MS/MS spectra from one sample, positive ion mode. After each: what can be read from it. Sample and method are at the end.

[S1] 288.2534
strong (>30%): 217.1954 [C16H25+ (loss of H9NO3)] 235.2060 [C16H27O+ (loss of 2 H2O + NH3)] 253.2167 [C16H29O2+ (loss of H2O + NH3)]
medium (5-30%): 81.0700 [C6H9+] 83.0855 [C6H11+] 95.0856 [C7H11+] 109.1013 [C8H13+] 111.1171 123.1169 [C9H15+] 133.1015 [C10H13+] 137.0963 [C9H13O+] 137.1327 [C10H17+] 207.2110 [C15H27+ (loss of CH7NO3)] 271.2266 [C16H31O3+ (loss of NH3)]
Identity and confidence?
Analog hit: Nephrosteranic acid | CCCCCCCCCCCC1OC(=O)C(C)C1C(=O)O | [M+NH4]+ | delta -27.9949 | -CO. 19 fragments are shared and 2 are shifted. Ion C16H34NO3+, neutral C16H30O3. The formula is firmer than the structure. tR 22.2 min.

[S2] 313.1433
strong (>30%): 91.0544 [C7H7+] 149.0235 [C8H5O3+]
medium (5-30%): 57.0703 [C4H9+] 71.0857 [C5H11+]
weak (<5%): 67.0544 69.0701 81.0700 83.0855 85.1013 [C6H13+] 95.0857 [C7H11+] 215.8030 216.9235 216.9350 237.2845
What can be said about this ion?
[M+H]+ of C19H20O4: Benzyl butyl phthalate, CCCCOC(=O)c1ccccc1C(=O)OCc1ccccc1, or an isomer much like it. Class: Benzene and substituted derivatives. Estimated probability 0.92. tR 22.4 min.
Candidates for C19H20O4 [M+H]+, with the chance of each: Benzyl butyl phthalate, CCCCOC(=O)c1ccccc1C(=O)OCc1ccccc1: 92% | something else: 8%

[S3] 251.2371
strong (>30%): 95.0857 [C7H11+] 169.1589 [C11H21O+ (loss of C6H10)] 251.2373 [C17H31O+ (precursor)]
medium (5-30%): 57.0338 [C3H5O+] 57.0703 [C4H9+] 59.0494 [C3H7O+] 67.0544 [C5H7+] 69.0701 [C5H9+] 71.0856 [C5H11+] 81.0700 [C6H9+] 109.1014 [C8H13+] 121.1013 135.1171 [C10H15+] 141.1278 [C9H17O+]
What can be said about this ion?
The ion is C17H31O+. Class: Organooxygen compounds. Estimated probability 1.00. tR 22.4 min.

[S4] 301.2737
strong (>30%): 57.0702 [C4H9+] 69.0700 [C5H9+] 71.0856 [C5H11+] 81.0700 [C6H9+] 83.0857 [C6H11+] 95.0856 [C7H11+] 97.1014 [C7H13+] 121.1013 135.1170 [C10H15+] 149.1327 [C11H17+] 153.1274 [C10H17O+] 218.0186 247.2421 [C18H31+ (loss of 3 H2O)] 265.2527 [C18H33O+ (loss of 2 H2O)]
Identity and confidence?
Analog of 16-hydroxypalmitic acid (O=C(O)CCCCCCCCCCCCCCCO); mass difference +28.0313, +C2H4. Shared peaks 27, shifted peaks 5. So [M+H]+ of C18H36O3. Most simply C2H4 more (chain two carbons longer, or two methyls), position undetermined. Treat the relationship as a lead only. tR 22.5 min.

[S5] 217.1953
strong (>30%): 217.1954 [C16H25+ (precursor)]
medium (5-30%): 95.0856 [C7H11+] 111.1171 [C8H15+] 119.0857 [C9H11+ (loss of C7H14)] 121.1014 125.0961 133.1013 [C10H13+ (loss of C6H12)] 135.1170 [C10H15+ (loss of C6H10)] 147.1171 [C11H15+ (loss of C5H10)] 155.0704 161.1327 [C12H17+ (loss of C4H8)] 173.0811 175.1486 [C13H19+ (loss of C3H6)] 203.1279
Which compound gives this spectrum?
The ion is C16H25+. Possibly formed in the source. Estimated probability 1.00. tR 22.6 min.

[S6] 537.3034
strong (>30%): 477.2830 [C25H42NaO7+ (loss of C2H4O2)] 537.3031 [C27H46NaO9+ (precursor)]
medium (5-30%): 169.9967 319.2246 [C18H32NaO3+] 379.2448 417.2604
weak (<5%): 278.0222 287.7111
Best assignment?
C27H46NaO9+; most likely C27H46O9 as [M+Na]+. No structure assigned. Estimated probability 0.98. tR 22.7 min.

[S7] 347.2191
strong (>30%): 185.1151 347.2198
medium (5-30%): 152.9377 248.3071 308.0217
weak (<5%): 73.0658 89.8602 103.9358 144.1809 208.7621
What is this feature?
Unknown. tR 23.0 min.

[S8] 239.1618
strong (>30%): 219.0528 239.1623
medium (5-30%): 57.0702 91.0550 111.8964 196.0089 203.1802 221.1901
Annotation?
Not annotated. tR 23.1 min.

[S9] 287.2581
strong (>30%): 219.2111 [C16H27+ (loss of CH8O3)] 237.2215 [C16H29O+ (loss of CH6O2)] 269.2477 [C17H33O2+ (loss of H2O)]
medium (5-30%): 69.0701 [C5H9+] 81.0700 [C6H9+] 83.0856 [C6H11+] 95.0857 [C7H11+] 97.1014 [C7H13+] 109.1014 [C8H13+] 111.1170 [C8H15+] 121.1015 135.1172 [C10H15+] 149.1328 [C11H17+] 163.1487
What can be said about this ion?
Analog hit: 16-hydroxypalmitic acid | O=C(O)CCCCCCCCCCCCCCCO | [M+H]+ | delta +14.0157 | +CH2. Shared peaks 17, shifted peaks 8. Formula C17H34O3, [M+H]+. Likely change: one more CH2 (methylated form or homolog). The formula is firmer than the structure. tR 23.1 min.

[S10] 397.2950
strong (>30%): 299.2589 [C18H35O3+ (loss of C5H6O2)] 397.2950 [C23H41O5+ (precursor)]
medium (5-30%): 69.0700 [C5H9+] 81.0700 [C6H9+] 83.0856 [C6H11+] 85.1013 [C6H13+] 95.0856 [C7H11+] 97.1012 [C7H13+] 109.1014 [C8H13+] 111.1169 [C8H15+] 113.0962 [C7H13O+] 216.2599 245.2271 [C18H29+] 253.2528 [C17H33O+]
What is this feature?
The ion is C23H41O5+. Estimated probability 0.96. tR 23.4 min.

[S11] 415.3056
strong (>30%): 117.0548 [C5H9O3+] 299.2582 [C18H35O3+] 397.2951 [C23H41O5+ (loss of H2O)]
medium (5-30%): 69.0701 [C5H9+] 83.0857 [C6H11+] 85.1014 [C6H13+] 95.0858 [C7H11+] 97.1014 [C7H13+] 109.1012 [C8H13+] 111.1169 [C8H15+] 113.0963 [C7H13O+] 216.7740 355.2849 [C21H39O4+ (loss of C2H4O2)] 415.3059 [C23H43O6+ (precursor)]
What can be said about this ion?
C23H43O6+; most likely C23H42O6 as [M+H]+. No structure assigned. Estimated probability 0.97. tR 23.4 min.

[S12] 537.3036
strong (>30%): 477.2826 [C25H42NaO7+ (loss of C2H4O2)] 537.3029 [C27H46NaO9+ (precursor)]
medium (5-30%): 319.2245 [C18H32NaO3+] 379.2455 [C20H36NaO5+] 417.2603
weak (<5%): 105.0702 [C8H9+] 171.9693 223.1411 242.2125 316.3477 339.6789 346.8705 448.4895
What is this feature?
C27H46NaO9+; most likely C27H46O9 as [M+Na]+. No structure assigned. Estimated probability 0.96. tR 23.4 min.

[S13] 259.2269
strong (>30%): 69.0701 [C5H9+] 95.0857 [C7H11+] 121.1013 135.1170 [C10H15+] 191.1797 [C14H23+ (loss of CH8O3)] 209.1903 [C14H25O+ (loss of CH6O2)]
medium (5-30%): 81.0700 [C6H9+] 83.0856 [C6H11+] 97.1013 [C7H13+] 107.0857 [C8H11+] 109.1014 [C8H13+] 111.1169 [C8H15+] 149.1327 241.2161 [C15H29O2+ (loss of H2O)]
Best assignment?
C15H31O3+; most likely C15H30O3 as [M+H]+. No structure assigned. Class: Fatty Acyls. Estimated probability 0.98. tR 23.4 min.

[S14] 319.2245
strong (>30%): 185.1151 [C8H18NaO3+] 319.2248 [C18H32NaO3+ (precursor)]
medium (5-30%): 66.9389 78.0334 105.0759 125.8512 151.0963 155.8108 157.0837 [C6H14NaO3+] 170.0010 171.0992 [C7H16NaO3+] 310.0466
What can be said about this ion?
The ion is C18H32NaO3+. Another ion of the same compound would help confirm this. Estimated probability 0.96. tR 23.5 min.

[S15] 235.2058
strong (>30%): 217.1953 [C16H25+ (loss of H2O)] 235.2059 [C16H27O+ (precursor)]
medium (5-30%): 67.0545 [C5H7+] 81.0700 [C6H9+] 93.0699 [C7H9+] 95.0857 [C7H11+] 101.0599 119.0856 [C9H11+] 123.1168 [C9H15+] 133.1016 [C10H13+] 137.1327 [C10H17+ (loss of C6H10O)] 147.1169 [C11H15+ (loss of C5H12O)] 215.8964 215.9093
Which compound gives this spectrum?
The ion is C16H27O+. Estimated probability 0.98. tR 23.6 min.

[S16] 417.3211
strong (>30%): 247.2424 265.2529 [C18H33O+] 339.2898 [C21H39O3+ (loss of C2H6O3)]
medium (5-30%): 69.0701 [C5H9+] 81.0700 [C6H9+] 83.0856 [C6H11+] 95.0856 [C7H11+] 97.1014 [C7H13+] 109.1013 [C8H13+] 121.1012 135.1169 [C10H15+] 149.1325 [C11H17+] 283.2631 [C18H35O2+] 357.2996 [C21H41O4+ (loss of C2H4O2)]
Which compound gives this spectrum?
C23H45O6+; most likely C23H44O6 as [M+H]+. No structure assigned. Estimated probability 0.99. tR 23.7 min.

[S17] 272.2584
strong (>30%): 216.9448 216.9578 219.2112 [C16H27+ (loss of 2 H2O + NH3)] 237.2223 [C16H29O+ (loss of H2O + NH3)] 255.2318 [C16H31O2+ (loss of NH3)]
medium (5-30%): 57.0702 [C4H9+] 81.0699 [C6H9+] 97.1015 [C7H13+] 121.1014 135.1168 [C10H15+] 139.1120 [C9H15O+] 149.1330 [C11H17+] 163.1483 167.1432
What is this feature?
The ion is C16H34NO2+. Estimated probability 1.00. tR 24.5 min.

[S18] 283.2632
strong (>30%): 57.0702 [C4H9+] 69.0700 [C5H9+] 71.0857 [C5H11+] 81.0700 [C6H9+] 83.0856 [C6H11+] 85.1013 [C6H13+] 95.0856 [C7H11+] 97.1013 [C7H13+] 121.1013 135.1170 [C10H15+] 149.1326 [C11H17+] 163.1483 247.2423 [C18H31+ (loss of 2 H2O)] 265.2529 [C18H33O+ (loss of H2O)]
What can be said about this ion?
The ion is C18H35O2+. Estimated probability 1.00. tR 24.5 min.

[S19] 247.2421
strong (>30%): 247.2424 [C18H31+ (precursor)]
medium (5-30%): 81.0700 [C6H9+] 93.0700 [C7H9+] 95.0857 [C7H11+] 107.0856 [C8H11+] 109.1012 [C8H13+] 121.1014 123.1170 [C9H15+] 135.1169 [C10H15+] 149.1328 [C11H17+ (loss of C7H14)] 163.1482 [C12H19+ (loss of C6H12)] 177.1640 [C13H21+ (loss of C5H10)] 191.1798 [C14H23+ (loss of C4H8)]
weak (<5%): 79.0543 [C6H7+]
What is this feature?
The ion is C18H31+. Estimated probability 1.00. tR 24.6 min.

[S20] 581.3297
strong (>30%): 521.3092 [C27H46NaO8+ (loss of C2H4O2)] 581.3301 [C29H50NaO10+ (precursor)]
medium (5-30%): 64.9487 363.2496 423.2718 [C22H40NaO6+] 461.2875 [C25H42NaO6+]
weak (<5%): 53.9701 71.9404 286.6982
What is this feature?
C29H50NaO10+; most likely C29H50O10 as [M+Na]+. No structure assigned. Estimated probability 0.96. tR 24.6 min.

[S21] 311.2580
strong (>30%): 81.0700 [C6H9+] 95.0856 [C7H11+] 121.1013 135.1169 [C10H15+] 183.1382 [C11H19O2+] 233.2268 [C17H29+ (loss of C2H6O3)] 279.2321 [C18H31O2+ (loss of CH4O)]
medium (5-30%): 109.1013 [C8H13+] 123.1170 [C9H15+] 153.1277 169.1225 251.2371 [C17H31O+ (loss of C2H4O2)] 261.2217 [C18H29O+ (loss of CH6O2)] 311.2568 [C19H35O3+ (precursor)]
Identity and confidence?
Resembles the [M+H-H2O]+ spectrum of 8-hydroxy-8-(3-octyloxiran-2-yl)octanoic acid (CCCCCCCCC1OC1C(O)CCCCCCC(=O)O, m/z 297.2424); the precursor differs by +CH2. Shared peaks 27, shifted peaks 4. That gives C19H35O3+. The formula is firmer than the structure. tR 25.0 min.

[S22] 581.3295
strong (>30%): 521.3085 [C27H46NaO8+ (loss of C2H4O2)] 581.3297 [C29H50NaO10+ (precursor)]
medium (5-30%): 159.0654 [C7H11O4+] 363.2497 423.2735 461.2874 [C25H42NaO6+]
weak (<5%): 54.9910 61.9959 236.0418 252.0110 252.0252 318.8614 333.3724 379.2836
What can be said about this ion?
C29H50NaO10+; most likely C29H50O10 as [M+Na]+. No structure assigned. Estimated probability 0.98. tR 25.0 min.

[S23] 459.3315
strong (>30%): 117.0547 [C5H9O3+] 381.3001 [C23H41O4+ (loss of C2H6O3)]
medium (5-30%): 83.0855 [C6H11+] 95.0856 [C7H11+] 109.1013 [C8H13+] 135.1168 [C10H15+] 159.0654 [C7H11O4+] 265.2526 [C18H33O+] 339.2896 [C21H39O3+]
weak (<5%): 57.0338 [C3H5O+] 81.0700 [C6H9+] 97.1013 [C7H13+] 218.9675 247.2422 [C18H31+]
Best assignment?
C25H47O7+; most likely C25H46O7 as [M+H]+. No structure assigned. Estimated probability 0.99. tR 25.1 min.
Candidates for C25H46O7 [M+H]+, with the chance of each: CCCCCCCCCCCCCCCC(CC(=O)OC(CO)COC(C)=O)OC(C)=O: 9% | something else: 91%

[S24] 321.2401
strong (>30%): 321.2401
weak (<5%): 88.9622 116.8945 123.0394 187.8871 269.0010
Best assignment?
Unknown. tR 25.2 min.

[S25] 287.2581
strong (>30%): 69.0700 [C5H9+] 81.0699 [C6H9+] 83.0856 [C6H11+] 111.1170 [C8H15+] 121.1012 135.1169 [C10H15+] 219.2111 [C16H27+ (loss of CH8O3)] 237.2212 [C16H29O+ (loss of CH6O2)]
medium (5-30%): 95.0856 [C7H11+] 97.1013 [C7H13+] 107.0855 [C8H11+] 111.0804 [C7H11O+] 123.1171 [C9H15+] 149.1324 [C11H17+]
What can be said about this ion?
C17H35O3+; most likely C17H34O3 as [M+H]+. No structure assigned. Class: Fatty Acyls. Estimated probability 0.97. tR 25.2 min.
Candidates for C17H34O3 [M+H]+, with the chance of each: methyl 7-hydroxyhexadecanoate, CCCCCCCCCC(O)CCCCCC(=O)OC: 9% | methyl 10-hydroxyhexadecanoate, CCCCCCC(O)CCCCCCCCC(=O)OC: 6% | methyl 9-hydroxyhexadecanoate, CCCCCCCC(O)CCCCCCCC(=O)OC: 4% | something else: 81%

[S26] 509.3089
strong (>30%): 463.3032 [C25H44NaO6+ (loss of CH2O2)] 509.3091 [C26H46NaO8+ (precursor)]
medium (5-30%): 351.2499 381.3000 [C23H41O4+] 403.2824 [C23H40NaO4+] 449.2873 [C24H42NaO6+ (loss of C2H4O2)]
weak (<5%): 54.0162 55.9931 152.1312 169.2160 216.1974 292.2361 304.2528 460.6624
Identity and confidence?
C26H46NaO8+; most likely C26H46O8 as [M+Na]+. No structure assigned. Estimated probability 0.96. tR 25.6 min.

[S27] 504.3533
strong (>30%): 159.0654 [C7H11O4+] 381.3004 [C23H41O4+]
medium (5-30%): 83.0856 [C6H11+] 95.0856 [C7H11+] 121.1013 265.2527 [C18H33O+]
weak (<5%): 97.1013 117.0552 [C5H9O3+] 135.1170 [C10H15+] 152.8748 247.2425 331.7718 337.7026 427.3078
Annotation?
C26H50NO8+; most likely C26H46O8 as [M+NH4]+. No structure assigned. Estimated probability 0.90. tR 25.6 min.

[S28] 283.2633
strong (>30%): 57.0702 [C4H9+] 69.0700 [C5H9+] 71.0856 [C5H11+] 81.0700 [C6H9+] 83.0856 [C6H11+] 85.1013 [C6H13+] 95.0856 [C7H11+] 97.1013 [C7H13+] 121.1013 135.1169 [C10H15+] 149.1327 [C11H17+] 163.1482 247.2421 [C18H31+ (loss of 2 H2O)] 265.2529 [C18H33O+ (loss of H2O)]
Annotation?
The ion is C18H35O2+. Estimated probability 1.00. tR 26.0 min.

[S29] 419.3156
strong (>30%): 71.0856 [C5H11+] 149.0235 [C8H5O3+]
medium (5-30%): 57.0702 [C4H9+] 85.1013 [C6H13+] 167.0342 [C8H7O4+]
weak (<5%): 121.1487 127.1483 [C9H19+] 141.1680 221.0370 400.2606
Annotation?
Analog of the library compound (CC(CC(=O)OCC=CCO)C1CCC2C3CCC4CC(O)CCC4(C)C3CCC12C); mass difference -14.0157, -CH2. 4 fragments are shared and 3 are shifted. Likely C26H42O4, observed as [M+H]+. Probably one CH2 fewer (demethylated form or lower homolog); the site is not known. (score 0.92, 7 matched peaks). tR 26.0 min.

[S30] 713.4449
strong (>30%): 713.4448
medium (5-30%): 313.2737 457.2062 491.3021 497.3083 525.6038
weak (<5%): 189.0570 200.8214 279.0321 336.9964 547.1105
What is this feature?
Unknown. tR 26.0 min.

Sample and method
Source given for the study: environmental samples
Method: laboratory 24
Extract: PPL solid-phase extraction
Material: algae extract
Study: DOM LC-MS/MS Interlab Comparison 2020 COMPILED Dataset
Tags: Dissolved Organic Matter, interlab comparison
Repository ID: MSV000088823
